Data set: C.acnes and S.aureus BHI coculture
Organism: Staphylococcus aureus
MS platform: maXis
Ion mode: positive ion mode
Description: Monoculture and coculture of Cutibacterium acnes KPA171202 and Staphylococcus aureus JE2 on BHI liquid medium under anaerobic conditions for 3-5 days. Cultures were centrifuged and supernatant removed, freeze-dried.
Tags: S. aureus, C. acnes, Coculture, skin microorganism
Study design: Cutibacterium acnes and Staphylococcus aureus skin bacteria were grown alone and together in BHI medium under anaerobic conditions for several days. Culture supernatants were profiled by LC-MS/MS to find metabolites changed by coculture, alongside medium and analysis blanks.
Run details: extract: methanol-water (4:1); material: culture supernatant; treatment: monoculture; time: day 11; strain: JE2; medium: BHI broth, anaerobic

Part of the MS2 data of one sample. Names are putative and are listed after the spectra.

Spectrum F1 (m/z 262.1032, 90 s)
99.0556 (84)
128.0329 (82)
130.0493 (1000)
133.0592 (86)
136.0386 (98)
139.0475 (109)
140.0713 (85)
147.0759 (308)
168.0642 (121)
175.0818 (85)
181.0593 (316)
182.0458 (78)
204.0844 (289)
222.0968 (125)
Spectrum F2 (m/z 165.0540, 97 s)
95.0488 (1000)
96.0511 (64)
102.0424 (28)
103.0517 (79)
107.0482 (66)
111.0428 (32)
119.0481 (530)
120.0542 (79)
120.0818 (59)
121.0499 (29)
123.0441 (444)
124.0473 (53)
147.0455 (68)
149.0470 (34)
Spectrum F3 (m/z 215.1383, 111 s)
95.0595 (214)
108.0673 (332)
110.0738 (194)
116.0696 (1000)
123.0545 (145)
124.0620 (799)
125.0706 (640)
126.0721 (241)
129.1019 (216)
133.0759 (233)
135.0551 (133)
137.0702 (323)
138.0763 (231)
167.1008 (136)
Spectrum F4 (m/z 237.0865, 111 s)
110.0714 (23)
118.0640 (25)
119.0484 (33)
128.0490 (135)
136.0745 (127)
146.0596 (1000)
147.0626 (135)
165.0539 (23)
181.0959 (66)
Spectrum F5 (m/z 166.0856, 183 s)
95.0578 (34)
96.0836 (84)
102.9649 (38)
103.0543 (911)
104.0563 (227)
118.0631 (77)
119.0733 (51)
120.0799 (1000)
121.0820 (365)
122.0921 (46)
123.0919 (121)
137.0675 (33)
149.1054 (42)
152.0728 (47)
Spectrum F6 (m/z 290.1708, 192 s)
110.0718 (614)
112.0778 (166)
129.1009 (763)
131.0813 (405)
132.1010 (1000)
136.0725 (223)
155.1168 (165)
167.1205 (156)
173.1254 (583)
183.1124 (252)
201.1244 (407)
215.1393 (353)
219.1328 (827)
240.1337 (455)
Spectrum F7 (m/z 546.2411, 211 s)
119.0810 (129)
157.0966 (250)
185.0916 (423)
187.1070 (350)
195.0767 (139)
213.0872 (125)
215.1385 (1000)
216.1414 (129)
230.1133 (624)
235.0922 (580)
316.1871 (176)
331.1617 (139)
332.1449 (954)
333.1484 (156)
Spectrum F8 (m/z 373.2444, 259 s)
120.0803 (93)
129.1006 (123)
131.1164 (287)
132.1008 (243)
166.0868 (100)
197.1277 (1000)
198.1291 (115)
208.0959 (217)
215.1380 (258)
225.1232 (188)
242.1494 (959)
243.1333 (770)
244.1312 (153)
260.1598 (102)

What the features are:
F1 (262.1032): Likely formula C9H15N3O6 ([M+H]+, ion C9H16N3O6+). Class: Carboxylic acids and derivatives. (p = 0.94).
Assigned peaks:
- 222.0968 C8H16NO6+ loss of CN2
- 181.0593 C8H9N2O3+ loss of CH7NO3
- 168.0642 C8H10NO3+ loss of CH6N2O3
- 147.0759 C5H11N2O3+ loss of C4H5NO3
- 136.0386 C7H6NO2+ loss of C2H10N2O4
- 133.0592 C4H9N2O3+ loss of C5H7NO3
- 130.0493 C5H8NO3+ loss of C4H8N2O3
- 128.0329 C5H6NO3+ loss of C4H10N2O3
- 99.0556 C4H7N2O+ loss of C5H9NO5
F2 (165.0540): The ion is C9H9O3+.
Assigned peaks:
- 123.0441 C7H7O2+ loss of C2H2O
- 119.0481 C8H7O+ loss of CH2O2
- 107.0482 C7H7O+ loss of C2H2O2
- 95.0488 C6H7O+ loss of C3H2O2
F3 (215.1383): Likely formula C10H18N2O3 ([M+H]+, ion C10H19N2O3+). Class: Carboxylic acids and derivatives.
Assigned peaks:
- 137.0702 C7H9N2O+ loss of C3H10O2
- 135.0551 C7H7N2O+ loss of C3H12O2
- 133.0759 C8H9N2+ loss of C2H10O3
- 129.1019 C6H13N2O+ loss of C4H6O2
- 125.0706 C6H9N2O+ loss of C4H10O2
- 124.0620 C6H8N2O+•
- 116.0696 C5H10NO2+ loss of C5H9NO
- 108.0673 C6H8N2+•
- 95.0595 C5H7N2+ loss of C5H12O3
F4 (237.0865): Likely formula C11H12N2O4 ([M+H]+, ion C11H13N2O4+). (p = 0.73).
Possible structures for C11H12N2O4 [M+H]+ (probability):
- 3-(3-hydroxy-2-oxo-2,3-dihydro-1H-indol-3-yl)-alanine, NC(CC1(O)C(=O)Nc2ccccc21)C(=O)O 0.22
- Formylkynurenine, NC(CC(=O)c1ccccc1NC=O)C(=O)O 0.11
- none of these 0.67
Assigned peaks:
- 181.0959 C9H13N2O2+ loss of C2O2
- 146.0596 C9H8NO+ loss of C2H5NO3
- 136.0745 C8H10NO+ loss of C3H3NO3
- 128.0490 C9H6N+ loss of C2H7NO4
F5 (166.0856): Phenylalanine, NC(Cc1ccccc1)C(=O)O; C9H11NO2, [M+H]+. No standard was run. Class: Carboxylic acids and derivatives.
Possible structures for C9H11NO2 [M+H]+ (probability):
- Phenylalanine, NC(Cc1ccccc1)C(=O)O 0.91
- none of these 0.09
Assigned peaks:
- 120.0799 C8H10N+ phenylalanine immonium
- 103.0543 C8H7+ loss of CH5NO2
F6 (290.1708): Likely formula C12H23N3O5 ([M+H]+, ion C12H24N3O5+).
Assigned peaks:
- 240.1337 C11H18N3O3+ loss of CH6O2
- 219.1328 C9H19N2O4+ loss of C3H5NO
- 201.1244 C12H15N3+•
- 183.1124 C9H15N2O2+ loss of C3H9NO3
- 155.1168 C8H15N2O+ loss of C4H9NO4
- 132.1010 C6H14NO2+ loss of C6H10N2O3
- 131.0813 C5H11N2O2+ loss of C7H13NO3
- 129.1009 C6H13N2O+ loss of C6H11NO4
F7 (546.2411): Likely formula C22H35N5O11 ([M+H]+, ion C22H36N5O11+).
Possible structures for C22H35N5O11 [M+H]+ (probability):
- CC(C)C(NC(=O)C(N)CC(=O)O)C(=O)N1CCCC1C(=O)NC(CO)C(=O)NC(CCC(=O)O)C(=O)O (in silico) 0.10
- CC(C)C(N)C(=O)NC(CC(=O)O)C(=O)N1CCCC1C(=O)NC(CO)C(=O)NC(CCC(=O)O)C(=O)O (in silico) 0.03
- none of these 0.87
Assigned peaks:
- 235.0922 C8H15N2O6+
- 230.1133 C9H16N3O4+
- 215.1385 C10H19N2O3+
- 187.1070 C8H15N2O3+
- 185.0916 C8H13N2O3+
- 157.0966 C7H13N2O2+
- 119.0810 C4H11N2O2+
F8 (373.2444): Likely formula C17H32N4O5 ([M+H]+, ion C17H33N4O5+). (p = 0.98).
Assigned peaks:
- 260.1598 C11H22N3O4+ loss of C6H11NO
- 244.1312 C15H18NO2+ loss of C2H15N3O3
- 243.1333 C11H19N2O4+ loss of C6H14N2O
- 242.1494 C11H20N3O3+ loss of C6H13NO2
- 225.1232 C11H17N2O3+ loss of C6H16N2O2
- 215.1380 C10H19N2O3+ loss of C7H14N2O2
- 197.1277 C10H17N2O2+ loss of C7H16N2O3
- 132.1008 C6H14NO2+
- 131.1164 C6H15N2O+
- 120.0803 C8H10N+
